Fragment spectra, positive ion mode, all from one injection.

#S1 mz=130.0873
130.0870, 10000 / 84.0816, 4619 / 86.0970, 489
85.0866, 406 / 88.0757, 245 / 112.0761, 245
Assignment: Ion C6H12NO2+, likely [M+H]+ of C6H11NO2; structure open. Confidence 0.93. RT = 1.3 min.
Fragment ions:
- 84.0816: C5H10N+
- 86.0970: C5H12N+
- 88.0757: C4H10NO+
- 112.0761: C6H10NO+
- 130.0870: C6H12NO2+ precursor
Ranked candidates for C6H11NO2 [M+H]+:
- Pipecolic acid, O=C(O)C1CCCCN1: 0.19
- N-Methyl-L-proline, CN1CCCC1C(=O)O: 0.05
- cycloleucine, NC1(C(=O)O)CCCC1: 0.03
- other: 0.73

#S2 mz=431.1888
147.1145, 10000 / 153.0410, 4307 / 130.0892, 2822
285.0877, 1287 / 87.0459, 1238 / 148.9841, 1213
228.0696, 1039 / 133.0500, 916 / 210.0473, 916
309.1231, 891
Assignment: No annotation. RT = 1.4 min

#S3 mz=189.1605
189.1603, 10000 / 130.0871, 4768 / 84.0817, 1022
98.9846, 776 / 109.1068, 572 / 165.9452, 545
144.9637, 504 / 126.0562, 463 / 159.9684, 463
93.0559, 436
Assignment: The ion is C9H21N2O2+. Class: Carboxylic acids and derivatives. Confidence 0.92. RT = 1.4 min.
Fragment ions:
- 84.0817: C5H10N+
- 130.0871: C6H12NO2+
- 189.1603: C9H21N2O2+ precursor

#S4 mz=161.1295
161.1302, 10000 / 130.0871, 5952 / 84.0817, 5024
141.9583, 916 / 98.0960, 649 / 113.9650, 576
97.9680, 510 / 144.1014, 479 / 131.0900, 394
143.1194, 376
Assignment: The ion is C7H17N2O2+. Class: Carboxylic acids and derivatives. Confidence 0.92. RT = 1.8 min.
Fragment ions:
- 84.0817: C5H10N+
- 130.0871: C6H12NO2+
- 143.1194: C7H15N2O+
- 161.1302: C7H17N2O2+ precursor

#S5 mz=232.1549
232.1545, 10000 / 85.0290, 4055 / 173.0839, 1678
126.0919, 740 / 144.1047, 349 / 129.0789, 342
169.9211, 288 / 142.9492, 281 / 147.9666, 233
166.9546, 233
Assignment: The ion is C11H22NO4+. Class: Fatty Acyls. Confidence 1.00. RT = 2.1 min.
Fragment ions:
- 85.0290: C4H5O2+
- 126.0919: C7H12NO+
- 232.1545: C11H22NO4+ precursor

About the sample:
Organism: Mus musculus
Mass spectrometer: maXis 4G
Preparation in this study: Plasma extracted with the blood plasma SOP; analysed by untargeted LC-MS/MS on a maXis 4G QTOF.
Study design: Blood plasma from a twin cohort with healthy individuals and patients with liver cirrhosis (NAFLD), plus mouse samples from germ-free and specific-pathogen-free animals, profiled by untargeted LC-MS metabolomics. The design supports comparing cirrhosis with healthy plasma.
Group: germ-free mouse
Study: Nobel twin study blood plasma
Keywords: blood, serum, twins, NAFLD, Cirrhosis
